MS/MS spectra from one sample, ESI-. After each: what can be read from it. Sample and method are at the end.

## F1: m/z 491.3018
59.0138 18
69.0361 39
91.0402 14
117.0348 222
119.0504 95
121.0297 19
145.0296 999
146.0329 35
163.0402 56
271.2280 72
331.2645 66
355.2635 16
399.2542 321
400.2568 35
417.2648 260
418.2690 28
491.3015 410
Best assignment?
Ion formula C28H43O7-; adduct and structure open. CE 27.5.
Assigned peaks: 491.3015: C28H43O7- (precursor); 417.2648: C25H37O5-; 399.2542: C25H35O4-; 331.2645: C22H35O2-; 271.2280: C16H31O3-; 163.0402: C9H7O3-; 145.0296: C9H5O2-; 119.0504: C8H7O-; 117.0348: C8H5O-

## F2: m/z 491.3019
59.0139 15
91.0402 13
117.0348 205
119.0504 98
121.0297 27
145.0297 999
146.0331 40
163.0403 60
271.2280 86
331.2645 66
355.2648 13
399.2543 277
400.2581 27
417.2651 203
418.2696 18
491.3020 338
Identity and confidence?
Ion formula C28H43O7-; adduct and structure open. Class: Cinnamic acids and derivatives. CE 27.5.
Assigned peaks: 491.3020: C28H43O7- (precursor); 417.2651: C25H37O5-; 399.2543: C25H35O4-; 331.2645: C22H35O2-; 271.2280: C16H31O3-; 163.0403: C9H7O3-; 145.0297: C9H5O2-; 119.0504: C8H7O-; 117.0348: C8H5O-

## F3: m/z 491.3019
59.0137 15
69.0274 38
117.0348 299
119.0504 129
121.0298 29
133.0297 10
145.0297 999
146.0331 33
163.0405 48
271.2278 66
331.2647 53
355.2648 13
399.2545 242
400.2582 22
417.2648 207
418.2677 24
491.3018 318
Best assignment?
Ion formula C28H43O7-; adduct and structure open. Class: Cinnamic acids and derivatives. CE 27.5.
Assigned peaks: 491.3018: C28H43O7- (precursor); 417.2648: C25H37O5-; 399.2545: C25H35O4-; 331.2647: C22H35O2-; 271.2278: C16H31O3-; 163.0405: C9H7O3-; 145.0297: C9H5O2-; 119.0504: C8H7O-; 117.0348: C8H5O-

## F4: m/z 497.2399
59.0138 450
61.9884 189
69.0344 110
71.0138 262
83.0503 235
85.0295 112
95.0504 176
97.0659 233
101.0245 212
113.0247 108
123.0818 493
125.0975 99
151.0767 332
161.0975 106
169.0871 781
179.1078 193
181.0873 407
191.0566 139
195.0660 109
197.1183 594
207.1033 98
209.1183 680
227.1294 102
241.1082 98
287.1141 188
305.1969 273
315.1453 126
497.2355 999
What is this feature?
Not annotated. CE 27.5.

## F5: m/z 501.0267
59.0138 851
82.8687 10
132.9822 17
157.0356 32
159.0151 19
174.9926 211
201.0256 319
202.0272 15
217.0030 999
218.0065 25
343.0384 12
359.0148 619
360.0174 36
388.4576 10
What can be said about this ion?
No confident match or formula. CE 27.5.

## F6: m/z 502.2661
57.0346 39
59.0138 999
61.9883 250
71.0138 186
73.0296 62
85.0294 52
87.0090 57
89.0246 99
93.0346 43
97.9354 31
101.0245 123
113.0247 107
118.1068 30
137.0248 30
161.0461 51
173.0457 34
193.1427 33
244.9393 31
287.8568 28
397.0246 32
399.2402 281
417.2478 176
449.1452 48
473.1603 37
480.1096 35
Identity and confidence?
Ion formula C24H40NO10-; adduct and structure open. CE 27.5.
Assigned peaks: 399.2402: C21H35O7-; 161.0461: C6H9O5-; 113.0247: C5H5O3-; 101.0245: C4H5O3-; 93.0346: C6H5O-; 89.0246: C3H5O3-; 87.0090: C3H3O3-; 85.0294: C4H5O2-; 73.0296: C3H5O2-; 71.0138: C3H3O2-; 59.0138: C2H3O2-

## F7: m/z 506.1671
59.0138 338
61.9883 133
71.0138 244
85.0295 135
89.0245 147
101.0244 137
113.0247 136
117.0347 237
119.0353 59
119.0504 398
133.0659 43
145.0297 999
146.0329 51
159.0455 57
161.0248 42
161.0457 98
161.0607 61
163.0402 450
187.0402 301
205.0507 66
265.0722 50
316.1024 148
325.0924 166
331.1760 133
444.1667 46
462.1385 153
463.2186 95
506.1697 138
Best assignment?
Ion formula C24H28NO11-; adduct and structure open. Class: Cinnamic acids and derivatives. CE 27.5.
Assigned peaks: 506.1697: C24H28NO11- (precursor); 444.1667: C23H26NO8-; 265.0722: C13H13O6-; 205.0507: C11H9O4-; 187.0402: C11H7O3-; 163.0402: C9H7O3-; 161.0607: C10H9O2-; 161.0457: C6H9O5-; 161.0248: C9H5O3-; 159.0455: C10H7O2-; 145.0297: C9H5O2-; 133.0659: C9H9O-; 119.0504: C8H7O-; 119.0353: C4H7O4-; 117.0347: C8H5O-; 113.0247: C5H5O3-; 101.0244: C4H5O3-; 89.0245: C3H5O3-; 85.0295: C4H5O2-; 71.0138: C3H3O2-; 59.0138: C2H3O2-

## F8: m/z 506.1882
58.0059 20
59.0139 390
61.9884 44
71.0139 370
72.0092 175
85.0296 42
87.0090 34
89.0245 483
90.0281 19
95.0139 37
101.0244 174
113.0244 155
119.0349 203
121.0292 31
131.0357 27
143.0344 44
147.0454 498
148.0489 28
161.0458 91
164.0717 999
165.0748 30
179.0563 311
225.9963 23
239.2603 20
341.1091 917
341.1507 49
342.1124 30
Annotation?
Level 4: C21H32NO13-. CE 27.5.
Assigned peaks: 341.1091: C12H21O11-; 179.0563: C6H11O6-; 164.0717: C9H10NO2-; 161.0458: C6H9O5-; 147.0454: C9H7O2-; 143.0344: C6H7O4-; 119.0349: C4H7O4-; 113.0244: C5H5O3-; 101.0244: C4H5O3-; 89.0245: C3H5O3-; 85.0296: C4H5O2-; 72.0092: C2H2NO2-; 71.0139: C3H3O2-; 59.0139: C2H3O2-

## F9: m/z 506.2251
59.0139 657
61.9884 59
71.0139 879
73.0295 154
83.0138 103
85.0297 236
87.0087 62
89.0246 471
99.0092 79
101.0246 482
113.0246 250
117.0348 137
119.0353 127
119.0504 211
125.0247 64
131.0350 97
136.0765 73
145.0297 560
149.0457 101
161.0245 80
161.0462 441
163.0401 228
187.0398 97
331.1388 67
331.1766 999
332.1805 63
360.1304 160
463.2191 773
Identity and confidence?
Best ion formula, uncertain: C22H36NO12-. CE 27.5.
Assigned peaks: 463.2191: C21H35O11-; 360.1304: C15H22NO9-; 331.1766: C16H27O7-; 187.0398: C11H7O3-; 163.0401: C9H7O3-; 161.0462: C6H9O5-; 161.0245: C9H5O3-; 149.0457: C5H9O5-; 145.0297: C9H5O2-; 136.0765: C8H10NO-; 131.0350: C5H7O4-; 125.0247: C6H5O3-; 119.0504: C8H7O-; 119.0353: C4H7O4-; 117.0348: C8H5O-; 113.0246: C5H5O3-; 101.0246: C4H5O3-; 99.0092: C4H3O3-; 89.0246: C3H5O3-; 87.0087: C3H3O3-; 85.0297: C4H5O2-; 83.0138: C4H3O2-; 73.0295: C3H5O2-; 71.0139: C3H3O2-; 59.0139: C2H3O2-

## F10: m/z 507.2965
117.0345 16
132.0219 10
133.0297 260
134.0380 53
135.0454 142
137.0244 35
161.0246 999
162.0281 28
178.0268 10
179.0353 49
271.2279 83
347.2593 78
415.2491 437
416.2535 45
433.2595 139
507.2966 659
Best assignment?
Ion formula C28H43O8-; adduct and structure open. CE 27.5.
Assigned peaks: 507.2966: C28H43O8- (precursor); 433.2595: C25H37O6-; 415.2491: C25H35O5-; 347.2593: C22H35O3-; 271.2279: C16H31O3-; 179.0353: C9H7O4-; 161.0246: C9H5O3-; 135.0454: C8H7O2-; 133.0297: C8H5O2-

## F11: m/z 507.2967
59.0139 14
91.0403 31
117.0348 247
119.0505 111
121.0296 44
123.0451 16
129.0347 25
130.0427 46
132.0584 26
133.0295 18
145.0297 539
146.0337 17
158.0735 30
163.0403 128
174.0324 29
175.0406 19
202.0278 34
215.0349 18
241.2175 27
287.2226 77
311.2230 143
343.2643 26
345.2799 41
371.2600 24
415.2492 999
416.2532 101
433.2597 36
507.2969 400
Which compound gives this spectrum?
Likely formula C28H44O8 ([M-H]-, ion C28H43O8-). CE 27.5.
Assigned peaks: 507.2969: C28H43O8- (precursor); 415.2492: C25H35O5-; 345.2799: C23H37O2-; 311.2230: C18H31O4-; 287.2226: C16H31O4-; 163.0403: C9H7O3-; 145.0297: C9H5O2-; 121.0296: C7H5O2-; 119.0505: C8H7O-; 117.0348: C8H5O-

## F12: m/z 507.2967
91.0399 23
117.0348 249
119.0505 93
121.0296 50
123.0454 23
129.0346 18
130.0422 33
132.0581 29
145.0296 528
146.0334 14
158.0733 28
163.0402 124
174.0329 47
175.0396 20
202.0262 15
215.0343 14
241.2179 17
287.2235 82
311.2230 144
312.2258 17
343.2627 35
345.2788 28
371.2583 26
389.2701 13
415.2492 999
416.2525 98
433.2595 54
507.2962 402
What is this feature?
Likely formula C28H44O8 ([M-H]-, ion C28H43O8-). CE 27.5.
Assigned peaks: 507.2962: C28H43O8- (precursor); 433.2595: C25H37O6-; 415.2492: C25H35O5-; 311.2230: C18H31O4-; 287.2235: C16H31O4-; 163.0402: C9H7O3-; 145.0296: C9H5O2-; 121.0296: C7H5O2-; 119.0505: C8H7O-; 117.0348: C8H5O-

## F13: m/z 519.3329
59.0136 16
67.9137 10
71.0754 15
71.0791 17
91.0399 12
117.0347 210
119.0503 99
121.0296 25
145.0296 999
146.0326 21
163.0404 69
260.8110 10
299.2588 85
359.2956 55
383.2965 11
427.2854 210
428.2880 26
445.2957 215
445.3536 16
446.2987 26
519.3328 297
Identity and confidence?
Ion formula C30H47O7-; adduct and structure open. CE 27.5.
Assigned peaks: 519.3328: C30H47O7- (precursor); 445.2957: C27H41O5-; 427.2854: C27H39O4-; 359.2956: C24H39O2-; 163.0404: C9H7O3-; 145.0296: C9H5O2-; 119.0503: C8H7O-; 117.0347: C8H5O-

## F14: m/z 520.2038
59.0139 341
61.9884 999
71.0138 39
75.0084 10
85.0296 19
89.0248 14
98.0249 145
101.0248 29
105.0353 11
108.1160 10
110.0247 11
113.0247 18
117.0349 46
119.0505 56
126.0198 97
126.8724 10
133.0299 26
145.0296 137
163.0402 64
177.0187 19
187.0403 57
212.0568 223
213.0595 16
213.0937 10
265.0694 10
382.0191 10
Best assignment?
Formula only (level 4): ion C22H34NO13-; adduct uncertain. CE 27.5.
Assigned peaks: 212.0568: C9H10NO5-; 187.0403: C11H7O3-; 163.0402: C9H7O3-; 145.0296: C9H5O2-; 126.0198: C5H4NO3-; 119.0505: C8H7O-; 117.0349: C8H5O-; 98.0249: C4H4NO2-; 59.0139: C2H3O2-

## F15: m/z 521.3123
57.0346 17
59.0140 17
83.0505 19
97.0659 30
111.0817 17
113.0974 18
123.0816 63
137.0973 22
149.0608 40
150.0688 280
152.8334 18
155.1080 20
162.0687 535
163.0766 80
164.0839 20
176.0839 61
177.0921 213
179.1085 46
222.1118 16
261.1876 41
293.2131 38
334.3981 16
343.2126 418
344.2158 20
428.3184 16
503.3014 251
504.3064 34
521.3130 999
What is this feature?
Ion formula C29H45O8-; adduct and structure open. CE 27.5.
Assigned peaks: 521.3130: C29H45O8- (precursor); 503.3014: C29H43O7-; 343.2126: C18H31O6-; 293.2131: C18H29O3-; 261.1876: C17H25O2-; 179.1085: C11H15O2-; 177.0921: C11H13O2-; 176.0839: C11H12O2-•; 163.0766: C10H11O2-; 162.0687: C10H10O2-•; 150.0688: C9H10O2-•; 149.0608: C9H9O2-; 137.0973: C9H13O-; 123.0816: C8H11O-; 97.0659: C6H9O-

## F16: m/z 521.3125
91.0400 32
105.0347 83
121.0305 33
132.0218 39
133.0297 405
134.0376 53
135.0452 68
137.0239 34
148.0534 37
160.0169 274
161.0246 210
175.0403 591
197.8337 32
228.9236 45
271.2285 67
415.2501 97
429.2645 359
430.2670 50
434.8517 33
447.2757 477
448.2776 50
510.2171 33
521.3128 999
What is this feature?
Ion formula C29H45O8-; adduct and structure open. Class: Cinnamic acids and derivatives. CE 27.5.
Assigned peaks: 521.3128: C29H45O8- (precursor); 447.2757: C26H39O6-; 429.2645: C26H37O5-; 415.2501: C25H35O5-; 271.2285: C16H31O3-; 175.0403: C10H7O3-; 161.0246: C9H5O3-; 137.0239: C7H5O3-; 135.0452: C8H7O2-; 133.0297: C8H5O2-; 121.0305: C7H5O2-; 105.0347: C7H5O-; 91.0400: C3H7O3-

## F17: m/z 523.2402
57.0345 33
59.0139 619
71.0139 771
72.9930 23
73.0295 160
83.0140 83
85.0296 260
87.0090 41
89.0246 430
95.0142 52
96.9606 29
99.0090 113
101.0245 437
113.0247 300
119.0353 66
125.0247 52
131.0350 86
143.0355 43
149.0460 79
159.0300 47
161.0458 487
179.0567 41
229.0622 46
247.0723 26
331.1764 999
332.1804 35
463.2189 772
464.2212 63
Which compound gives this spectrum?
Ion formula C23H39O13-; adduct and structure open. CE 27.5.
Assigned peaks: 463.2189: C21H35O11-; 331.1764: C16H27O7-; 179.0567: C6H11O6-; 161.0458: C6H9O5-; 159.0300: C6H7O5-; 149.0460: C5H9O5-; 143.0355: C6H7O4-; 131.0350: C5H7O4-; 125.0247: C6H5O3-; 119.0353: C4H7O4-; 113.0247: C5H5O3-; 101.0245: C4H5O3-; 99.0090: C4H3O3-; 95.0142: C5H3O2-; 89.0246: C3H5O3-; 87.0090: C3H3O3-; 85.0296: C4H5O2-; 83.0140: C4H3O2-; 73.0295: C3H5O2-; 71.0139: C3H3O2-; 59.0139: C2H3O2-

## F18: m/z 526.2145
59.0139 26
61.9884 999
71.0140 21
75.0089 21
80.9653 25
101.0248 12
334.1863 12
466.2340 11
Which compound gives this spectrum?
Unknown. CE 27.5.

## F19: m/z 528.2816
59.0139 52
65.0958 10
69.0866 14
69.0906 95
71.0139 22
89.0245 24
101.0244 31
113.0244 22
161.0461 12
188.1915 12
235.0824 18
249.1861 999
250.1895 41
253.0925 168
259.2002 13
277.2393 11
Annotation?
Unassigned. CE 27.5.

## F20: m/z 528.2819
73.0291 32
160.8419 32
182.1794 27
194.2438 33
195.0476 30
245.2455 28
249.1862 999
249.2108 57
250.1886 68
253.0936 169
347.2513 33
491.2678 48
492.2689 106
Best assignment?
No confident match or formula. CE 27.5.

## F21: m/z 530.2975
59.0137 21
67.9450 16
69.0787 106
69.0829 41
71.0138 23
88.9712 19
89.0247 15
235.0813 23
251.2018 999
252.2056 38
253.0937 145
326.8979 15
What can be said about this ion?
No confident match or formula. CE 27.5.

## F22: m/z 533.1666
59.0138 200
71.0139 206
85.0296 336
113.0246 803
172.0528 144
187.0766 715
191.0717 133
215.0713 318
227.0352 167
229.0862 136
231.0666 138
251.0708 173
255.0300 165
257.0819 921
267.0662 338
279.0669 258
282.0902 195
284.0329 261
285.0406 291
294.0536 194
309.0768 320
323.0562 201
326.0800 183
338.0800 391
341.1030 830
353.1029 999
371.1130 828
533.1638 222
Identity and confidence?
Ion formula C26H29O12-; adduct and structure open. CE 27.5.
Assigned peaks: 533.1638: C26H29O12- (precursor); 353.1029: C20H17O6-; 341.1030: C19H17O6-; 338.0800: C19H14O6-•; 326.0800: C18H14O6-•; 323.0562: C18H11O6-; 309.0768: C18H13O5-; 294.0536: C17H10O5-•; 285.0406: C15H9O6-; 284.0329: C15H8O6-•; 282.0902: C17H14O4-•; 279.0669: C17H11O4-; 267.0662: C16H11O4-; 257.0819: C15H13O4-; 231.0666: C13H11O4-; 227.0352: C13H7O4-; 215.0713: C13H11O3-; 191.0717: C11H11O3-; 187.0766: C12H11O2-; 172.0528: C11H8O2-•; 113.0246: C5H5O3-; 85.0296: C4H5O2-; 71.0139: C3H3O2-; 59.0138: C2H3O2-

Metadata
Organism listed for the study: Lygodium japonicum
Mass spectrometer: Q Exactive
Data set: Reference metabolome of Lygodium japonicum, several tissues, redundant spectra removed
